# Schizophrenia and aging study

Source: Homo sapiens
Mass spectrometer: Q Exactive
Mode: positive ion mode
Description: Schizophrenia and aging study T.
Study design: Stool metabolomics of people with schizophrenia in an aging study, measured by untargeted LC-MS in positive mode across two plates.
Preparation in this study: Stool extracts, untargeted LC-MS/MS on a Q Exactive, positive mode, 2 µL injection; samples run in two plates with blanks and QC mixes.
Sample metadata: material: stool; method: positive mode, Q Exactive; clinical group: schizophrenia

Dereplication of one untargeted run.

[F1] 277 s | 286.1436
84.0808 (9, C5H10N+ tetrahydropyridinium (piperidine type)), 86.0964 (30, C5H12N+ (piece *N1CCCCC1)), 112.0757 (13, C6H10NO+ (piece *C(=O)N1CCCCC1)), 135.0441 (20, C8H7O2+), 143.0492 (4, C10H7O+), 161.0595 (7), 171.0439 (4, C11H7O2+), 201.0548 (100, C12H9O3+ (piece *C(=O)C=CC=Cc1ccc2c(c1)OCO2)), 202.0581 (15), 286.1434 (74, precursor)
Interpretation: [M+H]+ of Piperine (C17H19NO3); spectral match. O=C(C=CC=Cc1ccc2c(c1)OCO2)N1CCCCC1

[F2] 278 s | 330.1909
56.0499 (14, C3H6N+), 69.0702 (17, C5H9+), 81.0700 (48, C6H9+), 95.0854 (11, C7H11+), 98.9842 (30), 115.0390 (19, C5H7O3+), 123.1169 (100, C9H15+), 124.1203 (11), 138.1279 (23, C9H16N+), 313.2198 (10)
Interpretation: Likely formula C16H27NO6 ([M+H]+, ion C16H28NO6+). Class: Fatty Acyls. Confidence 0.95.

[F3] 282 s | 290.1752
86.0964 (100, C5H12N+), 87.0998 (5), 95.0855 (6), 112.0758 (6, C6H10NO+), 161.0594 (4, C10H9O2+), 168.1383 (10, C10H18NO+), 205.0862 (6, C12H13O3+ (loss of C5H11N)), 226.1805 (5), 271.2821 (9), 290.1748 (71, precursor)
Interpretation: [M+H]+ of C17H23NO3. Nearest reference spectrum Tetrahydropiperine, O=C(CCCCc1ccc2c(c1)OCO2)N1CCCCC1; the fit is partial, so an isomer is as likely.

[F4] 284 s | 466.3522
143.0855 (19, C11H11+), 145.1013 (36, C11H13+), 169.1011 (17, C13H13+), 251.1793 (23, C19H23+), 287.2000 (27), 313.2161 (32), 377.2836 (43, C27H37O+ (loss of H11NO4)), 395.2942 (100, C27H39O2+ (loss of H9NO3)), 396.2972 (35), 413.3042 (45, C27H41O3+ (loss of 2 H2O + NH3))
Interpretation: Likely formula C27H44O5 ([M+NH4]+, ion C27H48NO5+). Confidence 0.98.
Candidates for C27H44O5 [M+NH4]+, with the chance of each: 3alpha,12alpha-Dihydroxy-7-oxo-5beta-cholestan-26-oic acid, CC(CCCC(C)C1CCC2C3C(=O)CC4CC(O)CCC4(C)C3CC(O)C12C)C(=O)O 0.15; CC1(C)CCC(C(C)(O)C2CCC3(O)C4=CCC5CC(O)C(O)CC5(C)C4CCC23C)O1 0.04; something else 0.81

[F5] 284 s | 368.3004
57.0703 (17, C4H9+), 71.0858 (24, C5H11+), 83.0492 (5, C5H7O+), 89.0597 (100, C4H9O2+), 100.0756 (23), 133.0861 (61, C6H13O3+), 177.1122 (7, C8H17O4+), 239.1487 (45, C10H23O6+), 310.2739 (17), 351.2737 (12, C18H39O6+ (loss of NH3))
Interpretation: Ion formula C18H42NO6+; adduct and structure open. Confidence 1.00.

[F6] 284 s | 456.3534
57.0703 (19, C4H9+), 69.0701 (4), 71.0858 (25, C5H11+), 87.0441 (5, C4H7O2+), 89.0597 (100, C4H9O2+), 133.0861 (59, C6H13O3+), 165.0910 (22, C10H13O2+), 177.1122 (17, C8H17O4+), 221.1382 (4, C10H21O5+), 327.2009 (15, C14H31O8+)
Interpretation: Likely formula C22H46O8 ([M+NH4]+, ion C22H50NO8+). Confidence 0.97.
Candidates for C22H46O8 [M+NH4]+, with the chance of each: CCCCCCCCOCCOCCOCCOCCOCCOCCOCCO 0.47; CCCCC(CC)COCCOCCOCCOCCOCCOCCOCCO 0.09; something else 0.44

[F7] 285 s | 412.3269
57.0703 (14, C4H9+), 71.0857 (26, C5H11+), 89.0597 (100, C4H9O2+), 133.0861 (53, C6H13O3+), 134.0895 (4), 177.1122 (14, C8H17O4+), 195.1227 (3), 221.1377 (3), 283.1748 (26, C12H27O7+), 395.3003 (13, C20H43O7+ (loss of NH3))
Interpretation: Likely formula C20H42O7 ([M+NH4]+, ion C20H46NO7+). Confidence 0.97.
Candidates for C20H42O7 [M+NH4]+, with the chance of each: CCCCCCCCOCCOCCOCCOCCOCCOCCO 0.47; CCCCC(CC)COCCOCCOCCOCCOCCOCCO 0.04; something else 0.49

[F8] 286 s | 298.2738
60.0448 (100, C2H6NO+), 69.0701 (6, C5H9+), 81.0699 (10, C6H9+), 95.0854 (12, C7H11+), 98.0601 (11, C5H8NO+), 109.1013 (7, C8H13+), 169.0649 (6), 227.0696 (10), 282.2786 (9), 298.2736 (13, precursor)
Interpretation: Ion formula C18H36NO2+; adduct and structure open. Confidence 0.99.

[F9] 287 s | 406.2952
109.1012 (14, C8H13+), 147.1169 (41, C11H15+), 325.2520 (64, C23H33O+ (loss of CH7NO3)), 326.2561 (26), 353.2475 (19, C24H33O2+ (loss of 2 H2O + NH3)), 355.2627 (29), 371.2579 (100, C24H35O3+ (loss of H2O + NH3)), 372.2614 (27), 373.2731 (14), 389.2683 (17, C24H37O4+ (loss of NH3))
Interpretation: Ion formula C24H40NO4+; adduct and structure open. Confidence 1.00.

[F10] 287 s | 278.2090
67.0545 (20, C5H7+), 80.9480 (17), 81.0700 (44, C6H9+), 95.0855 (43, C7H11+), 107.0856 (14, C8H11+), 109.1013 (24, C8H13+), 121.1013 (14, C9H13+), 243.2106 (15), 261.2213 (39), 278.2087 (100, precursor)
Interpretation: Ion formula C15H29NNaO2+; adduct and structure open. Another ion of the same compound would help confirm this. Confidence 0.96.

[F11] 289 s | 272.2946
57.0703 (16, C4H9+), 62.0604 (35, C2H8NO+), 71.0857 (11, C5H11+), 81.0700 (4, C6H9+), 85.1012 (7, C6H13+), 90.9766 (20), 95.0854 (4, C7H11+), 109.1013 (4, C8H13+), 123.1168 (4, C9H15+), 272.2945 (100, precursor)
Interpretation: Likely formula C17H37NO ([M+H]+, ion C17H38NO+). Confidence 0.92.

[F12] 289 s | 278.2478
67.0546 (39, C5H7+), 80.9479 (47), 81.0700 (100, C6H9+), 95.0855 (84, C7H11+), 109.1012 (64, C8H13+), 121.1013 (46, C9H13+), 123.1169 (35, C9H15+), 243.2107 (41, C18H27+ (loss of H2O + NH3)), 261.2215 (53, C18H29O+ (loss of NH3)), 278.2473 (36, precursor)
Interpretation: Ion formula C18H32NO+; adduct and structure open. Confidence 0.96.

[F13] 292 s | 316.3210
57.0703 (4, C4H9+), 70.0654 (3), 71.0858 (2, C5H11+), 85.1012 (1, C6H13+), 88.0757 (8), 102.0913 (2), 106.0863 (12), 298.3103 (3, C19H40NO+ (loss of H2O)), 299.3136 (1), 316.3208 (100, precursor)
Interpretation: Ion formula C19H42NO2+; adduct and structure open. Confidence 1.00.

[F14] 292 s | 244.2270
62.0604 (100, C2H8NO+), 83.0856 (31, C6H11+), 95.0855 (45, C7H11+), 109.1012 (41, C8H13+), 121.1014 (34, C9H13+), 151.1481 (46, C11H19+ (loss of C3H11NO2)), 180.1747 (26, C12H22N+ (loss of C2H8O2)), 191.1797 (54, C14H23+ (loss of 2 H2O + NH3)), 226.1801 (98), 227.2003 (50, C14H27O2+ (loss of NH3))
Interpretation: Level 3: NAE 12:0 | C14H29NO2 | [M+H]+.

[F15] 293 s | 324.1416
81.0701 (19, C6H9+), 95.0855 (7, C7H11+), 115.0391 (11, C5H7O3+), 123.1170 (62, C9H15+), 124.1205 (8), 155.0316 (100, C5H8NaO4+), 156.0350 (6), 277.1411 (52), 278.1445 (12), 324.1422 (26, precursor)
Interpretation: Likely formula C14H23NO6 ([M+Na]+, ion C14H23NNaO6+). Confidence 0.96.

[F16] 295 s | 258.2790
55.0547 (3, C4H7+), 57.0703 (3, C4H9+), 58.0655 (37, C3H8N+), 62.0605 (5, C2H8NO+), 83.0856 (3, C6H11+), 95.0854 (6, C7H11+), 109.1013 (6, C8H13+), 225.1325 (3), 240.2685 (7, C16H34N+ (loss of H2O)), 258.2789 (100, precursor)
Interpretation: Ion formula C16H36NO+; adduct and structure open. Confidence 0.99.

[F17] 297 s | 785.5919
81.0699 (7, C6H9+), 135.1170 (8, C10H15+), 147.1169 (7, C11H15+), 149.1325 (7, C11H17+), 175.1482 (7, C13H19+), 195.1382 (7, C12H19O2+), 215.1793 (10, C16H23+), 339.2679 (14, C24H35O+), 357.2785 (100, C24H37O2+), 358.2819 (26)
Interpretation: Ion formula C48H81O8+; adduct and structure open. Confidence 1.00.
Candidates for C24H40O4 [2M+H]+, with the chance of each: Deoxycholic acid, CC(CCC(=O)O)C1CCC2C3CCC4CC(O)CCC4(C)C3CC(O)C12C 0.30; ChenoDeoxyCholic acid, CC(CCC(=O)O)C1CCC2C3C(O)CC4CC(O)CCC4(C)C3CCC12C 0.13; Hyodeoxycholic acid, CC(CCC(=O)O)C1CCC2C3CC(O)C4CC(O)CCC4(C)C3CCC12C 0.05; CC(CCC(=O)O)C1CCC2C3CCC4CC(O)CCC4(C)C3C(O)CC12C 0.04; 1beta,3alpha-Dihydroxy-5beta-cholan-24-oic Acid, CC(CCC(=O)O)C1CCC2C3CCC4CC(O)CC(O)C4(C)C3CCC12C 0.03; something else 0.45

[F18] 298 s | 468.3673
81.0700 (8, C6H9+), 105.0699 (7, C8H9+), 107.0856 (7, C8H11+), 145.1014 (11, C11H13+), 159.1166 (11, C12H15+), 213.1640 (8, C16H21+), 397.3099 (100, C27H41O2+ (loss of H9NO3)), 398.3131 (34), 415.3204 (40, C27H43O3+ (loss of 2 H2O + NH3)), 416.3242 (14)
Interpretation: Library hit: trihydroxycholestanoic acid; C27H46O5; [M+NH4]+; C1C(O)CCC2(C)C1CC(O)C1C2CC(O)C2(C)C(C(C)CCCC(C)C(=O)O)CCC12.

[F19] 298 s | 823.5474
91.8883 (15), 184.8485 (4), 192.1750 (5), 240.8727 (5), 319.9176 (4), 431.2556 (100, C24H40KO4+), 432.2585 (25), 433.2549 (5, C20H42KO7+), 449.2574 (10), 566.6857 (5)
Interpretation: Ion formula C48H80KO8+; adduct and structure open. Another ion of the same compound would help confirm this. Confidence 0.93.

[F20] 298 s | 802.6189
135.1170 (5, C10H15+), 175.1481 (4, C13H19+), 215.1794 (6, C16H23+), 221.1534 (6, C14H21O2+), 321.2571 (5, C24H33+), 339.2680 (12, C24H35O+), 357.2785 (100, C24H37O2+), 358.2819 (26), 375.2893 (6, C24H39O3+), 410.3262 (4, C24H44NO4+)
Interpretation: Ion formula C48H84NO8+; adduct and structure open. Another ion of the same compound would help confirm this. Confidence 0.98.

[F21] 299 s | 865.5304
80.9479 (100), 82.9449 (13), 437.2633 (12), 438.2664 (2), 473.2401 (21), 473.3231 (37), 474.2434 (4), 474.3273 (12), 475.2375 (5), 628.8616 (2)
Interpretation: Unassigned.

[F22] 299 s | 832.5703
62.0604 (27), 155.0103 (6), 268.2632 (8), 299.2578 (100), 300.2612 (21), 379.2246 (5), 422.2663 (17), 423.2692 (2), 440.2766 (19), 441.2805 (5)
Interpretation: Unknown.

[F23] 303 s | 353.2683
67.0545 (41, C5H7+), 81.0699 (81, C6H9+), 93.0698 (45, C7H9+), 95.0855 (66, C7H11+), 107.0855 (42, C8H11+), 109.1012 (34, C8H13+), 121.1012 (50, C9H13+), 135.1169 (41, C10H15+), 243.2105 (48, C18H27+), 261.2209 (100, C18H29O+ (loss of C3H8O3))
Interpretation: [M+H]+ of MG 18:3, C21H36O4. Confidence 0.93.

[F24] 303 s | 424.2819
84.0808 (11, C5H10N+), 90.9766 (18), 155.0103 (10, C3H8O5P+), 220.9343 (15), 252.2683 (100, C17H34N+), 253.2717 (20), 270.2787 (46, C17H36NO+), 350.2455 (9, C17H37NO4P+ (loss of C3H6O2)), 406.2721 (20, C20H41NO5P+ (loss of H2O)), 424.2821 (23, precursor)
Interpretation: Best ion formula, uncertain: C20H43NO6P+. Confidence 0.69.

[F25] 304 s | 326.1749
70.0655 (8, C4H8N+), 72.0810 (12, C4H10N+), 98.0600 (100, C5H8NO+), 131.0493 (53, C9H7O+), 150.0916 (9, C9H12NO+), 161.0596 (32, C10H9O2+), 165.1148 (72, C10H15NO+•), 166.1183 (10), 227.1066 (8, C15H15O2+ (loss of C5H9NO)), 326.1748 (66, precursor)
Interpretation: Ion formula C20H24NO3+; adduct and structure open. Confidence 1.00.

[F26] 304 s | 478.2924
62.0604 (38, C2H8NO+), 67.0545 (26, C5H7+), 81.0700 (35, C6H9+), 95.0854 (35, C7H11+), 109.1012 (21, C8H13+), 149.0961 (21, C10H13O+), 165.0911 (42, C10H13O2+), 306.2786 (21, C20H36NO+), 337.2734 (100, C21H37O3+), 338.2771 (21)
Interpretation: Lipid: LPE 18:2 (C23H44NO7P, [M+H]+).

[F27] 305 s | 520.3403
60.0811 (5, C3H10N+), 86.0964 (20, C5H12N+), 104.1069 (91, C5H14NO+), 105.1102 (6), 124.9999 (6, C2H6O4P+), 184.0735 (100, C5H15NO4P+), 185.0768 (6), 337.2733 (2), 502.3289 (2), 520.3392 (5, precursor)
Interpretation: Lipid: LPC 18:2 (C26H50NO7P, [M+H]+).

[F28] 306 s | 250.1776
57.0704 (9, C4H9+), 81.0700 (14, C6H9+), 89.0598 (10), 91.8880 (11), 95.0853 (7, C7H11+), 107.0703 (7), 107.0853 (8, C8H11+), 121.1014 (7, C9H13+), 181.1016 (7), 250.1776 (100, precursor)
Interpretation: Ion formula C13H25NNaO2+; adduct and structure open. Another ion of the same compound would help confirm this. Confidence 0.98.

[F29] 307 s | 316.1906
69.0701 (7), 84.0808 (8, C5H10N+), 86.0964 (100, C5H12N+), 112.0757 (21, C6H10NO+), 135.0442 (93, C8H7O2+), 136.0477 (8), 194.1543 (13, C12H20NO+), 213.0910 (12, C14H13O2+), 231.1014 (12, C14H15O3+ (loss of C5H11N)), 316.1904 (66, precursor)
Interpretation: Tentative: piperettine (C19H25NO3, [M+H]+), O=C(CCCCC=Cc1ccc2c(c1)OCO2)N1CCCCC1, or a close isomer.

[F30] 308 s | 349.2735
69.0701 (7, C5H9+), 90.9765 (8), 95.0855 (11, C7H11+), 147.1170 (7, C11H15+), 149.0961 (15, C10H13O+), 179.1432 (8, C12H19O+), 303.2678 (33, C21H35O+ (loss of CH2O2)), 304.2712 (9), 331.2628 (100, C22H35O2+ (loss of H2O)), 332.2662 (22)
Interpretation: Ion formula C22H37O3+; adduct and structure open. Confidence 1.00.

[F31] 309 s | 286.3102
57.0703 (11, C4H9+), 81.0700 (9, C6H9+), 82.9448 (10), 91.8893 (9), 109.1012 (12, C8H13+), 201.0544 (10), 251.2002 (9), 268.2995 (58, C18H38N+ (loss of H2O)), 269.3032 (16), 286.3102 (100, precursor)
Interpretation: Likely formula C18H39NO ([M+H]+, ion C18H40NO+). Confidence 0.80.

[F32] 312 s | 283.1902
95.0854 (15, C7H11+), 109.1013 (29, C8H13+), 135.0807 (14, C9H11O+), 137.0965 (13, C9H13O+), 139.0756 (16, C8H11O2+), 149.1324 (20, C11H17+), 151.1481 (15, C11H19+), 195.1382 (100, C12H19O2+ (loss of C4H8O2)), 196.1416 (16), 283.1902 (14, precursor)
Interpretation: Likely formula C16H26O4 ([M+H]+, ion C16H27O4+). Confidence 0.93.

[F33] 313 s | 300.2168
109.1013 (12, C8H13+), 135.0806 (9, C9H11O+), 137.0962 (5, C9H13O+), 139.0757 (8, C8H11O2+), 149.1323 (7, C11H17+), 193.1590 (8, C13H21O+), 195.1383 (100, C12H19O2+), 196.1415 (15), 283.1902 (56, C16H27O4+ (loss of NH3)), 284.1934 (15)
Interpretation: Ion formula C16H30NO4+; adduct and structure open. Confidence 1.00.

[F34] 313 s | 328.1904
57.0703 (12, C4H9+), 103.0541 (13, C8H7+), 107.0856 (13, C8H11+), 131.0493 (100, C9H7O+), 135.0441 (13, C8H7O2+), 161.0595 (88, C10H9O2+), 167.1304 (22), 229.1220 (14, C15H17O2+ (loss of C5H9NO)), 310.3101 (29), 328.1903 (63, precursor)
Interpretation: Ion formula C20H26NO3+; adduct and structure open. Confidence 1.00.

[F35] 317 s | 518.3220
86.0965 (15, C5H12N+), 95.0854 (5, C7H11+), 104.1069 (100, C5H14NO+), 105.1103 (5), 109.1012 (5), 146.9820 (9, C2H5NaO4P+), 313.2735 (6, C19H37O3+), 459.2477 (16, C21H41NaO7P+ (loss of C3H9N)), 460.2506 (8), 518.3190 (5, precursor)
Interpretation: C24H50NO7P, [M+Na]+: LPC 16:0 or an isomer (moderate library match).

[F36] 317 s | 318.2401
83.0856 (1, C6H11+), 90.9767 (1), 91.8888 (1), 95.0855 (1, C7H11+), 97.0647 (1, C6H9O+), 99.0440 (1, C5H7O2+), 109.1012 (1, C8H13+), 119.0855 (1, C9H11+), 217.1947 (1, C16H25+), 318.2401 (100, precursor)
Interpretation: Ion formula C18H33NNaO2+; adduct and structure open. Another ion of the same compound would help confirm this. Confidence 0.96.

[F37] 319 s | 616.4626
57.0703 (15, C4H9+), 71.0858 (18, C5H11+), 85.1012 (20, C6H13+), 87.0441 (8, C4H7O2+), 89.0597 (100, C4H9O2+), 90.0631 (3), 117.0911 (3), 133.0861 (55, C6H13O3+), 177.1123 (15, C8H17O4+), 221.1380 (3)
Interpretation: Likely formula C30H62O11 ([M+NH4]+, ion C30H66NO11+). Confidence 0.99.
Candidates for C30H62O11 [M+NH4]+, with the chance of each: CCCCCCCCCCOCCOCCOCCOCCOCCOCCOCCOCCOCCOCCO 0.46; something else 0.54

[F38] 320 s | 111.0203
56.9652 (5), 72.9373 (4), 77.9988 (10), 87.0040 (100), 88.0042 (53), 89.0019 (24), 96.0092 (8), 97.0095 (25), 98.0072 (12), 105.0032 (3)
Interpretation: No annotation.
